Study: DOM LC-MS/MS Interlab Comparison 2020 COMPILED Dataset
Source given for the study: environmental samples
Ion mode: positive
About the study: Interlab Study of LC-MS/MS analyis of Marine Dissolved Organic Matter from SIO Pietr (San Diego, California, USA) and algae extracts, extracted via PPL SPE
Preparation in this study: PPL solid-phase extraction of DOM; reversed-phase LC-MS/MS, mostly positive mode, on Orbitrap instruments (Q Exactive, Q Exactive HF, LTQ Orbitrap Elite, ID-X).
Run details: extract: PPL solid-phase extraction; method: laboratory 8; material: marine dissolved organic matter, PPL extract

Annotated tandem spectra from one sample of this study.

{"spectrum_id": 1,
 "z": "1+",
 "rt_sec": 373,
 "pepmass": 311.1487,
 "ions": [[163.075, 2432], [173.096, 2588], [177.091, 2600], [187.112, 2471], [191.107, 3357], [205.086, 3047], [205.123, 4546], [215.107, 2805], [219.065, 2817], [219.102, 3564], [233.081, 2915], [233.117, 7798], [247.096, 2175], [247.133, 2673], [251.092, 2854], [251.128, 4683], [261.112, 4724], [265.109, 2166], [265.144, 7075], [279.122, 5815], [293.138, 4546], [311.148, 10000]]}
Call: Ion C16H23O6+, likely [M+H]+ of C16H22O6; structure open.
Assigned peaks: 163.075 C10H11O2+ | 173.096 C12H13O+ | 177.091 C11H13O2+ | 187.112 C13H15O+ | 191.107 C12H15O2+ | 205.086 C12H13O3+ | 205.123 C13H17O2+ | 215.107 C14H15O2+ loss of C2H8O4 | 219.102 C13H15O3+ loss of C3H8O3 | 233.081 C13H13O4+ loss of C3H10O2 | 233.117 C14H17O3+ loss of C2H6O3 | 247.096 C14H15O4+ loss of C2H8O2 | 247.133 C15H19O3+ loss of CH2O2 + H2O | 251.092 C13H15O5+ loss of C3H8O | 251.128 C14H19O4+ loss of C2H4O2 | 261.112 C15H17O4+ loss of CH6O2 | 265.109 C14H17O5+ loss of C2H6O | 265.144 C15H21O4+ loss of CH2O2 | 311.148 C16H23O6+ precursor

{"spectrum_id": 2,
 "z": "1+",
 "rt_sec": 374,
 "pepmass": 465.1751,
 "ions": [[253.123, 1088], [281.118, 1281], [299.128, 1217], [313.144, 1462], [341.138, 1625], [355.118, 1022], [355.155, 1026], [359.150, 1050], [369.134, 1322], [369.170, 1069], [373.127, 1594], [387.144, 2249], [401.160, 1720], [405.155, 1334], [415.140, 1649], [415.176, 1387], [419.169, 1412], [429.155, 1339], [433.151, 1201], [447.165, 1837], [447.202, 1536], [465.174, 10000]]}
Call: Ion C23H29O10+, likely [M+H]+ of C23H28O10; structure open.
Assigned peaks: 253.123 C17H17O2+ | 281.118 C18H17O3+ | 299.128 C18H19O4+ | 313.144 C19H21O4+ | 341.138 C20H21O5+ | 355.118 C20H19O6+ | 355.155 C21H23O5+ | 359.150 C20H23O6+ | 369.134 C21H21O6+ loss of C2H8O4 | 369.170 C22H25O5+ loss of CH4O5 | 387.144 C21H23O7+ loss of C2H6O3 | 401.160 C22H25O7+ loss of CH2O2 + H2O | 405.155 C21H25O8+ loss of C2H4O2 | 415.140 C22H23O8+ loss of CH6O2 | 429.155 C23H25O8+ loss of 2 H2O | 433.151 C22H25O9+ loss of CH4O | 447.165 C23H27O9+ loss of H2O | 465.174 C23H29O10+ precursor

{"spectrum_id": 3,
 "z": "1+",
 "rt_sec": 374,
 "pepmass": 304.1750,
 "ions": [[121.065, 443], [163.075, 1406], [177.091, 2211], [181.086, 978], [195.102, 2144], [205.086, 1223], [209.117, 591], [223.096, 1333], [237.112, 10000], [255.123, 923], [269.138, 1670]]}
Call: Composition C14H26NO6+; not identified further.
Assigned peaks: 121.065 C8H9O+ | 163.075 C10H11O2+ | 177.091 C11H13O2+ | 195.102 C11H15O3+ | 205.086 C12H13O3+ loss of C2H13NO3 | 209.117 C12H17O3+ loss of C2H9NO3 | 223.096 C12H15O4+ loss of C2H11NO2 | 237.112 C13H17O4+ loss of CH9NO2 | 255.123 C13H19O5+ loss of CH7NO | 269.138 C14H21O5+ loss of H2O + NH3

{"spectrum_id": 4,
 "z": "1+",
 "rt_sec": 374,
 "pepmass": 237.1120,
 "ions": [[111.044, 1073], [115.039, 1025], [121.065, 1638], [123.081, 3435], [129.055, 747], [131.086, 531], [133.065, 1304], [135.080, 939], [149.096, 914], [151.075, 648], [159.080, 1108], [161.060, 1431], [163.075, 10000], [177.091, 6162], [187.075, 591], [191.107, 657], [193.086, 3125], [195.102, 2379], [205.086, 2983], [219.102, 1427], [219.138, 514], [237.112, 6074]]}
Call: Composition C13H17O4+; not identified further.
Assigned peaks: 111.044 C6H7O2+ | 115.039 C5H7O3+ | 121.065 C8H9O+ | 123.081 C8H11O+ | 129.055 C6H9O3+ | 131.086 C10H11+ | 133.065 C9H9O+ | 135.080 C9H11O+ | 149.096 C10H13O+ loss of C3H4O3 | 151.075 C9H11O2+ loss of C4H6O2 | 159.080 C11H11O+ loss of C2H6O3 | 161.060 C10H9O2+ loss of C3H8O2 | 163.075 C10H11O2+ loss of C3H6O2 | 177.091 C11H13O2+ loss of C2H4O2 | 187.075 C12H11O2+ loss of CH6O2 | 191.107 C12H15O2+ loss of CH2O2 | 193.086 C11H13O3+ loss of C2H4O | 195.102 C11H15O3+ loss of C2H2O | 205.086 C12H13O3+ loss of CH4O | 219.102 C13H15O3+ loss of H2O | 237.112 C13H17O4+ precursor

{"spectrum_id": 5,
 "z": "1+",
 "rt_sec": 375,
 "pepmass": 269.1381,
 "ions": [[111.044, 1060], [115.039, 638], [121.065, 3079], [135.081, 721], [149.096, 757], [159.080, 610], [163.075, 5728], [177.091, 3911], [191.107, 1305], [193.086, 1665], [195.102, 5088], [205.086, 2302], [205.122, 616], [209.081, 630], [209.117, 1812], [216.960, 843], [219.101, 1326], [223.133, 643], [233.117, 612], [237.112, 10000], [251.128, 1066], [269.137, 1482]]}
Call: Composition C14H21O5+; not identified further.
Assigned peaks: 111.044 C6H7O2+ | 115.039 C5H7O3+ | 121.065 C8H9O+ | 135.081 C9H11O+ | 149.096 C10H13O+ | 159.080 C11H11O+ | 163.075 C10H11O2+ | 177.091 C11H13O2+ loss of C3H8O3 | 191.107 C12H15O2+ loss of C2H6O3 | 193.086 C11H13O3+ loss of C3H8O2 | 195.102 C11H15O3+ loss of C3H6O2 | 205.086 C12H13O3+ loss of C2H8O2 | 205.122 C13H17O2+ loss of CH2O2 + H2O | 209.081 C11H13O4+ loss of C3H8O | 209.117 C12H17O3+ loss of C2H4O2 | 219.101 C13H15O3+ loss of CH6O2 | 223.133 C13H19O3+ loss of CH2O2 | 233.117 C14H17O3+ loss of 2 H2O | 237.112 C13H17O4+ loss of CH4O | 251.128 C14H19O4+ loss of H2O | 269.137 C14H21O5+ precursor

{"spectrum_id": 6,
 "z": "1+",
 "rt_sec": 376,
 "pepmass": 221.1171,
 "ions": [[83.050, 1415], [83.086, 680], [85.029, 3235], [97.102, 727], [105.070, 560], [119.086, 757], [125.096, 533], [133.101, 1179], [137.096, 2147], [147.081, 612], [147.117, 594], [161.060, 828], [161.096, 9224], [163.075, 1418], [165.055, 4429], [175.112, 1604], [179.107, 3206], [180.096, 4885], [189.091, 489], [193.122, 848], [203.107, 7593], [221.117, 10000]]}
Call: Composition C13H17O3+; not identified further.
Assigned peaks: 83.050 C5H7O+ | 83.086 C6H11+ | 85.029 C4H5O2+ | 97.102 C7H13+ | 105.070 C8H9+ | 119.086 C9H11+ | 125.096 C8H13O+ loss of C5H4O2 | 133.101 C10H13+ loss of C3H4O3 | 137.096 C9H13O+ loss of C4H4O2 | 147.081 C10H11O+ loss of C3H6O2 | 147.117 C11H15+ loss of C2H2O3 | 161.060 C10H9O2+ loss of C3H8O | 161.096 C11H13O+ loss of C2H4O2 | 163.075 C10H11O2+ loss of C3H6O | 165.055 C9H9O3+ loss of C4H8 | 175.112 C12H15O+ loss of CH2O2 | 179.107 C11H15O2+ loss of C2H2O | 189.091 C12H13O2+ loss of CH4O | 193.122 C12H17O2+ loss of CO | 203.107 C13H15O2+ loss of H2O | 221.117 C13H17O3+ precursor
Ranked candidates for C13H16O3 [M+H]+: CC(=O)C=CC12OC1(C)C=CC(=O)C2(C)C, p=10% | none of these, p=90%

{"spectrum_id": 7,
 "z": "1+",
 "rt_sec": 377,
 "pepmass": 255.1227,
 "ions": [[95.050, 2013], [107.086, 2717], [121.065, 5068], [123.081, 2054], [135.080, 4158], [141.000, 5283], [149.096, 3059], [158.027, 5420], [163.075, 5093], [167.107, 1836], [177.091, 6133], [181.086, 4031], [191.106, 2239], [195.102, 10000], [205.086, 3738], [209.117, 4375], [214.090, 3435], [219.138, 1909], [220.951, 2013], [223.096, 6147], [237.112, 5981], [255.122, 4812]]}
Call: Ion C13H19O5+, likely [M+H]+ of C13H18O5; structure open.
Assigned peaks: 95.050 C6H7O+ | 107.086 C8H11+ | 121.065 C8H9O+ | 123.081 C8H11O+ | 135.080 C9H11O+ | 149.096 C10H13O+ | 163.075 C10H11O2+ loss of C3H8O3 | 167.107 C10H15O2+ loss of C3H4O3 | 177.091 C11H13O2+ loss of C2H6O3 | 181.086 C10H13O3+ loss of C3H6O2 | 191.106 C12H15O2+ loss of CH2O2 + H2O | 195.102 C11H15O3+ loss of C2H4O2 | 205.086 C12H13O3+ loss of CH6O2 | 209.117 C12H17O3+ loss of CH2O2 | 223.096 C12H15O4+ loss of CH4O | 237.112 C13H17O4+ loss of H2O | 255.122 C13H19O5+ precursor

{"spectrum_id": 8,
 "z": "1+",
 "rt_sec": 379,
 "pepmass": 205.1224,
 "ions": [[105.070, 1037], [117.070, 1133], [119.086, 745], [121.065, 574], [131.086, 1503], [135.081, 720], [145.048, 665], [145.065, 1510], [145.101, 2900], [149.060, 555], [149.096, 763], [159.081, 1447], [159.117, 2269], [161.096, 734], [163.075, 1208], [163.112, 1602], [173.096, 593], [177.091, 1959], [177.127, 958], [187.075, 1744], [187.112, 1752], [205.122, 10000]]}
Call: Composition C13H17O2+; not identified further.
Assigned peaks: 105.070 C8H9+ | 117.070 C9H9+ loss of C4H8O2 | 119.086 C9H11+ loss of C4H6O2 | 121.065 C8H9O+ loss of C5H8O | 131.086 C10H11+ loss of C3H6O2 | 135.081 C9H11O+ loss of C4H6O | 145.065 C10H9O+ loss of C3H8O | 145.101 C11H13+ loss of C2H4O2 | 149.060 C9H9O2+ loss of C4H8 | 149.096 C10H13O+ loss of C3H4O | 159.081 C11H11O+ loss of C2H6O | 159.117 C12H15+ loss of CH2O2 | 161.096 C11H13O+ loss of C2H4O | 163.075 C10H11O2+ loss of C3H6 | 163.112 C11H15O+ loss of C2H2O | 173.096 C12H13O+ loss of CH4O | 177.091 C11H13O2+ loss of C2H4 | 177.127 C12H17O+ loss of CO | 187.112 C13H15O+ loss of H2O | 205.122 C13H17O2+ precursor

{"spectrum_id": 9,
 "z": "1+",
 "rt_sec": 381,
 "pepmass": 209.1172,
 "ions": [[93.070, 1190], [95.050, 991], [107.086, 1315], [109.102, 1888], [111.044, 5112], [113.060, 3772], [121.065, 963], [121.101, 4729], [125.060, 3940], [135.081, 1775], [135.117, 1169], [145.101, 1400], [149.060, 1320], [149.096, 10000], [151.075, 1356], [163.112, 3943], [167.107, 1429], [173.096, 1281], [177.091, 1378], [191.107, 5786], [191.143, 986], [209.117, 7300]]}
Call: Composition C12H17O3+; not identified further.
Assigned peaks: 93.070 C7H9+ | 95.050 C6H7O+ | 107.086 C8H11+ | 109.102 C8H13+ | 111.044 C6H7O2+ loss of C6H10O | 113.060 C6H9O2+ loss of C6H8O | 121.065 C8H9O+ loss of C4H8O2 | 121.101 C9H13+ loss of C3H4O3 | 125.060 C7H9O2+ loss of C5H8O | 135.081 C9H11O+ loss of C3H6O2 | 135.117 C10H15+ loss of C2H2O3 | 145.101 C11H13+ loss of CH2O2 + H2O | 149.060 C9H9O2+ loss of C3H8O | 149.096 C10H13O+ loss of C2H4O2 | 151.075 C9H11O2+ loss of C3H6O | 163.112 C11H15O+ loss of CH2O2 | 167.107 C10H15O2+ loss of C2H2O | 173.096 C12H13O+ loss of 2 H2O | 177.091 C11H13O2+ loss of CH4O | 191.107 C12H15O2+ loss of H2O | 209.117 C12H17O3+ precursor

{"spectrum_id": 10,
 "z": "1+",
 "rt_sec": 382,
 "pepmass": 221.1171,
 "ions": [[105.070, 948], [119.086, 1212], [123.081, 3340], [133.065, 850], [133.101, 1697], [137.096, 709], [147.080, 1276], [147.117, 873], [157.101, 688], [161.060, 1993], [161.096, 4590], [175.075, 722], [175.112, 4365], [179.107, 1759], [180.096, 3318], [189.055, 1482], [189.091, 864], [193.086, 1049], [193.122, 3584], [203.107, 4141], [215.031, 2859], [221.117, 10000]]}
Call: Composition C13H17O3+; not identified further.
Assigned peaks: 105.070 C8H9+ | 119.086 C9H11+ | 123.081 C8H11O+ loss of C5H6O2 | 133.065 C9H9O+ loss of C4H8O2 | 133.101 C10H13+ loss of C3H4O3 | 137.096 C9H13O+ loss of C4H4O2 | 147.080 C10H11O+ loss of C3H6O2 | 147.117 C11H15+ loss of C2H2O3 | 157.101 C12H13+ loss of CH2O2 + H2O | 161.060 C10H9O2+ loss of C3H8O | 161.096 C11H13O+ loss of C2H4O2 | 175.075 C11H11O2+ loss of C2H6O | 175.112 C12H15O+ loss of CH2O2 | 179.107 C11H15O2+ loss of C2H2O | 189.091 C12H13O2+ loss of CH4O | 193.086 C11H13O3+ loss of C2H4 | 193.122 C12H17O2+ loss of CO | 203.107 C13H15O2+ loss of H2O | 221.117 C13H17O3+ precursor

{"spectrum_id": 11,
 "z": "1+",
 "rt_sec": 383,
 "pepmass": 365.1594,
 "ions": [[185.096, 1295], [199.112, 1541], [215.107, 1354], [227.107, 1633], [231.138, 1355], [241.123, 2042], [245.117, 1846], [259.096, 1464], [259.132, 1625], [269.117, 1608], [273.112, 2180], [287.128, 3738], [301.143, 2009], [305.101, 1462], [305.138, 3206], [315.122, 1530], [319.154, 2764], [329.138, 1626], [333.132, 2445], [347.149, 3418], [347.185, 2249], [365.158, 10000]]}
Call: Ion C19H25O7+, likely [M+H]+ of C19H24O7; structure open.
Assigned peaks: 185.096 C13H13O+ | 199.112 C14H15O+ | 215.107 C14H15O2+ | 227.107 C15H15O2+ | 231.138 C15H19O2+ | 241.123 C16H17O2+ | 245.117 C15H17O3+ | 259.096 C15H15O4+ | 269.117 C17H17O3+ loss of C2H8O4 | 273.112 C16H17O4+ loss of C3H8O3 | 287.128 C17H19O4+ loss of C2H6O3 | 301.143 C18H21O4+ loss of CH2O2 + H2O | 365.158 C19H25O7+ precursor

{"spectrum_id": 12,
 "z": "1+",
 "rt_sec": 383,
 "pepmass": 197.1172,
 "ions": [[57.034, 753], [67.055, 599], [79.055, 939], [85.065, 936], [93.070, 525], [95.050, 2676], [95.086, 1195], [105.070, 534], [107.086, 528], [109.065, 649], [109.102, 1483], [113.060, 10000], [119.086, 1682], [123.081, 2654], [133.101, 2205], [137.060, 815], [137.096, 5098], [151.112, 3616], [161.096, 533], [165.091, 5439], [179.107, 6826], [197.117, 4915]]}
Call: Composition C11H17O3+; not identified further.
Assigned peaks: 57.034 C3H5O+ | 67.055 C5H7+ | 79.055 C6H7+ | 85.065 C5H9O+ | 93.070 C7H9+ | 95.050 C6H7O+ | 95.086 C7H11+ | 105.070 C8H9+ loss of C3H8O3 | 107.086 C8H11+ loss of C3H6O3 | 109.065 C7H9O+ loss of C4H8O2 | 109.102 C8H13+ loss of C3H4O3 | 113.060 C6H9O2+ loss of C5H8O | 119.086 C9H11+ loss of C2H6O3 | 123.081 C8H11O+ loss of C3H6O2 | 133.101 C10H13+ loss of CH2O2 + H2O | 137.060 C8H9O2+ loss of C3H8O | 137.096 C9H13O+ loss of C2H4O2 | 151.112 C10H15O+ loss of CH2O2 | 161.096 C11H13O+ loss of 2 H2O | 165.091 C10H13O2+ loss of CH4O | 179.107 C11H15O2+ loss of H2O | 197.117 C11H17O3+ precursor

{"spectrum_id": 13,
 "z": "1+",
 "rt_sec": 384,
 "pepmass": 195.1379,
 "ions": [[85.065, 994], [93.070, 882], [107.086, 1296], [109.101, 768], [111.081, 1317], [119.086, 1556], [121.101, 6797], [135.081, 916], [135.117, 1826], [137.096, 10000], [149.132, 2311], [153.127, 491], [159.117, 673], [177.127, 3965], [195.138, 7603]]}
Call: Composition C12H19O2+; not identified further.
Assigned peaks: 85.065 C5H9O+ | 93.070 C7H9+ | 107.086 C8H11+ loss of C4H8O2 | 109.101 C8H13+ loss of C4H6O2 | 111.081 C7H11O+ loss of C5H8O | 119.086 C9H11+ loss of C3H8O2 | 121.101 C9H13+ loss of C3H6O2 | 135.081 C9H11O+ loss of C3H8O | 135.117 C10H15+ loss of C2H4O2 | 137.096 C9H13O+ loss of C3H6O | 149.132 C11H17+ loss of CH2O2 | 153.127 C10H17O+ loss of C2H2O | 159.117 C12H15+ loss of 2 H2O | 177.127 C12H17O+ loss of H2O | 195.138 C12H19O2+ precursor
Ranked candidates for C12H18O2 [M+H]+: 3,4,4-trimethyl-5-(2-oxopropyl)cyclohex-2-en-1-one, CC(=O)CC1CC(=O)C=C(C)C1(C)C, p=11% | 7,7-dimethyl-1-(2-oxopropyl)bicyclo[2.2.1]heptan-2-one, CC(=O)CC12CCC(CC1=O)C2(C)C, p=7% | none of these, p=82%

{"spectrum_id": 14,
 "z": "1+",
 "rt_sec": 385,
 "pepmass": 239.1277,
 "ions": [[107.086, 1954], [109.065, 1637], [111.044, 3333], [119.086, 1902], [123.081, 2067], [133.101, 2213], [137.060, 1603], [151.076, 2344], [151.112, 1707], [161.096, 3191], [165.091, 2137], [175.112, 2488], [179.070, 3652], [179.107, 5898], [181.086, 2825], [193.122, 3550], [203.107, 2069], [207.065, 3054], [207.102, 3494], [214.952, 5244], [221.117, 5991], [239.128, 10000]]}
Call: Composition C13H19O4+; not identified further.
Assigned peaks: 107.086 C8H11+ | 109.065 C7H9O+ | 111.044 C6H7O2+ | 119.086 C9H11+ | 123.081 C8H11O+ | 133.101 C10H13+ | 137.060 C8H9O2+ | 151.076 C9H11O2+ loss of C4H8O2 | 151.112 C10H15O+ loss of C3H4O3 | 161.096 C11H13O+ loss of C2H6O3 | 165.091 C10H13O2+ loss of C3H6O2 | 175.112 C12H15O+ loss of CH2O2 + H2O | 179.070 C10H11O3+ loss of C3H8O | 179.107 C11H15O2+ loss of C2H4O2 | 181.086 C10H13O3+ loss of C3H6O | 193.122 C12H17O2+ loss of CH2O2 | 203.107 C13H15O2+ loss of 2 H2O | 207.102 C12H15O3+ loss of CH4O | 221.117 C13H17O3+ loss of H2O | 239.128 C13H19O4+ precursor

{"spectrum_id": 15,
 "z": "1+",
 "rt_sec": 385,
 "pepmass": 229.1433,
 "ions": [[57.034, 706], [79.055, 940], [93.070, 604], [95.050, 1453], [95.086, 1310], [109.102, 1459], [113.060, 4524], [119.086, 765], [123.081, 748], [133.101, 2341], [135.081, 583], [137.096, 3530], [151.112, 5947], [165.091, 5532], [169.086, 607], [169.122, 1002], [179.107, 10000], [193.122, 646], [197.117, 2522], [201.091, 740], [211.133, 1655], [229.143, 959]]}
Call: Ion C12H21O4+, likely [M+H]+ of C12H20O4; structure open.
Assigned peaks: 57.034 C3H5O+ | 79.055 C6H7+ | 93.070 C7H9+ | 95.050 C6H7O+ | 95.086 C7H11+ | 109.102 C8H13+ | 113.060 C6H9O2+ | 119.086 C9H11+ | 123.081 C8H11O+ | 133.101 C10H13+ loss of C2H8O4 | 135.081 C9H11O+ loss of C3H10O3 | 137.096 C9H13O+ loss of C3H8O3 | 151.112 C10H15O+ loss of C2H6O3 | 165.091 C10H13O2+ loss of C2H8O2 | 169.086 C9H13O3+ loss of C3H8O | 169.122 C10H17O2+ loss of C2H4O2 | 179.107 C11H15O2+ loss of CH6O2 | 193.122 C12H17O2+ loss of 2 H2O | 197.117 C11H17O3+ loss of CH4O | 211.133 C12H19O3+ loss of H2O | 229.143 C12H21O4+ precursor

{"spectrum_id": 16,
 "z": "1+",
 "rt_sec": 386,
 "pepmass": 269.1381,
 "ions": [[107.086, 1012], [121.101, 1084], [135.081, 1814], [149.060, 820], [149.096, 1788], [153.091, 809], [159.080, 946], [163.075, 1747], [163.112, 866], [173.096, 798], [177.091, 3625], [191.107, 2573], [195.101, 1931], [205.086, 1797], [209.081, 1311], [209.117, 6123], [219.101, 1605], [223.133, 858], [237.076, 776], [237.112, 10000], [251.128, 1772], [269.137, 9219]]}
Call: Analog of Methyl jasmonate (CCC=CCC1C(=O)CCC1CC(=O)OC); mass difference +43.9898, +CO2. 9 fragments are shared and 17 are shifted. That gives C14H20O5 ([M+H]+). The link is tentative.
Assigned peaks: 107.086 C8H11+ | 121.101 C9H13+ | 149.060 C9H9O2+ | 149.096 C10H13O+ | 153.091 C9H13O2+ | 163.075 C10H11O2+ | 177.091 C11H13O2+ loss of C3H8O3 | 191.107 C12H15O2+ loss of C2H6O3 | 195.101 C11H15O3+ loss of C3H6O2 | 209.081 C11H13O4+ loss of C3H8O | 209.117 C12H17O3+ loss of C2H4O2 | 219.101 C13H15O3+ loss of CH6O2 | 237.112 C13H17O4+ loss of CH4O | 251.128 C14H19O4+ loss of H2O | 269.137 C14H21O5+ precursor

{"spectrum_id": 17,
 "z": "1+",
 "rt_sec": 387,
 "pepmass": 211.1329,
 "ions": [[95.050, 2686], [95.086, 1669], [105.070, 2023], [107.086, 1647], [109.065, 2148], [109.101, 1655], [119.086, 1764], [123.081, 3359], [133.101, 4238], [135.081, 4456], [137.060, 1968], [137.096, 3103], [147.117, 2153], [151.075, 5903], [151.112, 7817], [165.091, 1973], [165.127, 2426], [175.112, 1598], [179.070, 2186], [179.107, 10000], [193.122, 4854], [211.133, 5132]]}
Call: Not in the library, but it fragments like Methyl jasmonate (CCC=CCC1C(=O)CCC1CC(=O)OC) offset by -14.0157 = -CH2. 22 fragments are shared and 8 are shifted. Formula C12H18O3, [M+H]+. Treat the relationship as a lead only. Co-elutes with 15, which gives this ion as a fragment: possibly formed in the source.
Assigned peaks: 95.050 C6H7O+ | 95.086 C7H11+ | 105.070 C8H9+ | 107.086 C8H11+ | 109.065 C7H9O+ | 109.101 C8H13+ | 119.086 C9H11+ loss of C3H8O3 | 123.081 C8H11O+ loss of C4H8O2 | 133.101 C10H13+ loss of C2H6O3 | 135.081 C9H11O+ loss of C3H8O2 | 137.060 C8H9O2+ loss of C4H10O | 137.096 C9H13O+ loss of C3H6O2 | 147.117 C11H15+ loss of CH2O2 + H2O | 151.075 C9H11O2+ loss of C3H8O | 151.112 C10H15O+ loss of C2H4O2 | 165.091 C10H13O2+ loss of C2H6O | 165.127 C11H17O+ loss of CH2O2 | 175.112 C12H15O+ loss of 2 H2O | 179.107 C11H15O2+ loss of CH4O | 193.122 C12H17O2+ loss of H2O | 211.133 C12H19O3+ precursor

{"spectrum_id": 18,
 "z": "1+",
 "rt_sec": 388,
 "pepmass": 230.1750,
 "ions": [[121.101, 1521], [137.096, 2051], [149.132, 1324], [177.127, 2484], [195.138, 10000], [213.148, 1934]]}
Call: Ion C12H24NO3+, likely [M+NH4]+ of C12H20O3; structure open. Class: Lactones.
Assigned peaks: 121.101 C9H13+ | 137.096 C9H13O+ loss of C3H11NO2 | 149.132 C11H17+ loss of CH7NO3 | 177.127 C12H17O+ loss of 2 H2O + NH3 | 195.138 C12H19O2+ loss of H2O + NH3 | 213.148 C12H21O3+ loss of NH3

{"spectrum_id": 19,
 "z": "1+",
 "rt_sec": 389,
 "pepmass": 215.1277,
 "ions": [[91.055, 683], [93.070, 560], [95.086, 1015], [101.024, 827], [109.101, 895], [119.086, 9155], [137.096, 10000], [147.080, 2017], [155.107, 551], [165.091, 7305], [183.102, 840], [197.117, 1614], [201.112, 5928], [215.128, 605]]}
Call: Composition C11H19O4+; not identified further.
Assigned peaks: 91.055 C7H7+ | 93.070 C7H9+ | 95.086 C7H11+ | 101.024 C4H5O3+ | 109.101 C8H13+ | 119.086 C9H11+ loss of C2H8O4 | 137.096 C9H13O+ loss of C2H6O3 | 147.080 C10H11O+ loss of CH8O3 | 155.107 C9H15O2+ loss of C2H4O2 | 165.091 C10H13O2+ loss of CH6O2 | 183.102 C10H15O3+ loss of CH4O | 197.117 C11H17O3+ loss of H2O | 201.112 C10H17O4+ loss of CH2 | 215.128 C11H19O4+ precursor

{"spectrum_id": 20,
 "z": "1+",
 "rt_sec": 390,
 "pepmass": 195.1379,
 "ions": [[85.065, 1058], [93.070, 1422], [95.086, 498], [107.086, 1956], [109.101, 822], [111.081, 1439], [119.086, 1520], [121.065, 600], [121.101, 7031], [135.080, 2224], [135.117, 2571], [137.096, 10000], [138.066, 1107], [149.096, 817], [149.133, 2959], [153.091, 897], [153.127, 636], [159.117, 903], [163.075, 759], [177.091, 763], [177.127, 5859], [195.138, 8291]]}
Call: Composition C12H19O2+; not identified further.
Assigned peaks: 85.065 C5H9O+ | 93.070 C7H9+ | 95.086 C7H11+ | 107.086 C8H11+ loss of C4H8O2 | 109.101 C8H13+ loss of C4H6O2 | 111.081 C7H11O+ loss of C5H8O | 119.086 C9H11+ loss of C3H8O2 | 121.065 C8H9O+ loss of C4H10O | 121.101 C9H13+ loss of C3H6O2 | 135.080 C9H11O+ loss of C3H8O | 135.117 C10H15+ loss of C2H4O2 | 137.096 C9H13O+ loss of C3H6O | 149.096 C10H13O+ loss of C2H6O | 149.133 C11H17+ loss of CH2O2 | 153.091 C9H13O2+ loss of C3H6 | 153.127 C10H17O+ loss of C2H2O | 159.117 C12H15+ loss of 2 H2O | 177.127 C12H17O+ loss of H2O | 195.138 C12H19O2+ precursor

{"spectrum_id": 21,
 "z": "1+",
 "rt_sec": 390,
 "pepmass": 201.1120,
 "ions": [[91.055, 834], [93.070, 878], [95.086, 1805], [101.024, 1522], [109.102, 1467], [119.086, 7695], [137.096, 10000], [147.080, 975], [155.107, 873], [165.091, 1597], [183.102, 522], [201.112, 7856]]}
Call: Composition C10H17O4+; not identified further.
Assigned peaks: 91.055 C7H7+ | 93.070 C7H9+ | 95.086 C7H11+ | 101.024 C4H5O3+ | 109.102 C8H13+ loss of C2H4O4 | 119.086 C9H11+ loss of CH6O4 | 137.096 C9H13O+ loss of CH2O2 + H2O | 147.080 C10H11O+ loss of 3 H2O | 155.107 C9H15O2+ loss of CH2O2 | 165.091 C10H13O2+ loss of 2 H2O | 183.102 C10H15O3+ loss of H2O | 201.112 C10H17O4+ precursor

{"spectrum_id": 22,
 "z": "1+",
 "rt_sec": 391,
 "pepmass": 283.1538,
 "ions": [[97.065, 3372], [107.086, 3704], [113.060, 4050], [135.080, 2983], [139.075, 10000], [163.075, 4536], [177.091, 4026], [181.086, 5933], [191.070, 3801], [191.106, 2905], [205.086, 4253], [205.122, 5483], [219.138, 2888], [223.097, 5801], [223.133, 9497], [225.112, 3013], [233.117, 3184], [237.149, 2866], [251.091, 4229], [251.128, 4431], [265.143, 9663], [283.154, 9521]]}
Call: Ion C15H23O5+, likely [M+H]+ of C15H22O5; structure open.
Assigned peaks: 97.065 C6H9O+ | 107.086 C8H11+ | 113.060 C6H9O2+ | 135.080 C9H11O+ | 139.075 C8H11O2+ | 163.075 C10H11O2+ | 177.091 C11H13O2+ | 181.086 C10H13O3+ | 191.106 C12H15O2+ loss of C3H8O3 | 205.086 C12H13O3+ loss of C3H10O2 | 205.122 C13H17O2+ loss of C2H6O3 | 219.138 C14H19O2+ loss of CH2O2 + H2O | 223.097 C12H15O4+ loss of C3H8O | 223.133 C13H19O3+ loss of C2H4O2 | 225.112 C12H17O4+ loss of C3H6O | 233.117 C14H17O3+ loss of CH6O2 | 237.149 C14H21O3+ loss of CH2O2 | 251.128 C14H19O4+ loss of CH4O | 265.143 C15H21O4+ loss of H2O | 283.154 C15H23O5+ precursor

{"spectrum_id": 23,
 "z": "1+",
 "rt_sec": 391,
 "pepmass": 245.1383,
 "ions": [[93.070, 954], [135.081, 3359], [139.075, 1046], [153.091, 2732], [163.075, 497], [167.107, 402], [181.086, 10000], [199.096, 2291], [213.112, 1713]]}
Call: Ion C12H21O5+, likely [M+H]+ of C12H20O5; structure open.
Assigned peaks: 93.070 C7H9+ | 135.081 C9H11O+ | 139.075 C8H11O2+ | 153.091 C9H13O2+ loss of C3H8O3 | 163.075 C10H11O2+ loss of C2H10O3 | 167.107 C10H15O2+ loss of C2H6O3 | 181.086 C10H13O3+ loss of C2H8O2 | 199.096 C10H15O4+ loss of C2H6O | 213.112 C11H17O4+ loss of CH4O

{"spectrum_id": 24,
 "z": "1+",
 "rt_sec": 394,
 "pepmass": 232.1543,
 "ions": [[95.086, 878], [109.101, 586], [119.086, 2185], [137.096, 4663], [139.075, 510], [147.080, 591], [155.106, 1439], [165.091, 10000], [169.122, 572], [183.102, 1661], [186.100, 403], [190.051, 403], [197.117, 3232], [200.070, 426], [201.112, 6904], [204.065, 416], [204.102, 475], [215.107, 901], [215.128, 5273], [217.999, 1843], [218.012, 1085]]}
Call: Composition C11H22NO4+; not identified further.
Assigned peaks: 95.086 C7H11+ | 109.101 C8H13+ | 119.086 C9H11+ | 137.096 C9H13O+ loss of C2H9NO3 | 139.075 C8H11O2+ loss of C3H11NO2 | 147.080 C10H11O+ loss of CH11NO3 | 155.106 C9H15O2+ loss of C2H7NO2 | 165.091 C10H13O2+ loss of CH9NO2 | 169.122 C10H17O2+ loss of CH5NO2 | 183.102 C10H15O3+ loss of CH7NO | 197.117 C11H17O3+ loss of H2O + NH3 | 201.112 C10H17O4+ loss of CH5N | 215.128 C11H19O4+ loss of NH3

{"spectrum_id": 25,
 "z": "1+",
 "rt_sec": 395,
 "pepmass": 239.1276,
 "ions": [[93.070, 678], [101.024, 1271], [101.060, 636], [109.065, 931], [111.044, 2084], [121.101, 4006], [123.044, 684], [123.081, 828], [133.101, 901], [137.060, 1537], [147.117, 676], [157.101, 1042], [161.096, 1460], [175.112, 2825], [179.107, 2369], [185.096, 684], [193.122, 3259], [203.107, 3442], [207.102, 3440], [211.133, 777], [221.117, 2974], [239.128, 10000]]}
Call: Composition C13H19O4+; not identified further.
Assigned peaks: 93.070 C7H9+ | 101.024 C4H5O3+ | 101.060 C5H9O2+ | 109.065 C7H9O+ | 111.044 C6H7O2+ | 121.101 C9H13+ | 123.044 C7H7O2+ | 123.081 C8H11O+ | 133.101 C10H13+ | 137.060 C8H9O2+ | 147.117 C11H15+ loss of C2H4O4 | 157.101 C12H13+ loss of CH6O4 | 161.096 C11H13O+ loss of C2H6O3 | 175.112 C12H15O+ loss of CH2O2 + H2O | 179.107 C11H15O2+ loss of C2H4O2 | 185.096 C13H13O+ loss of 3 H2O | 193.122 C12H17O2+ loss of CH2O2 | 203.107 C13H15O2+ loss of 2 H2O | 207.102 C12H15O3+ loss of CH4O | 211.133 C12H19O3+ loss of CO | 221.117 C13H17O3+ loss of H2O | 239.128 C13H19O4+ precursor
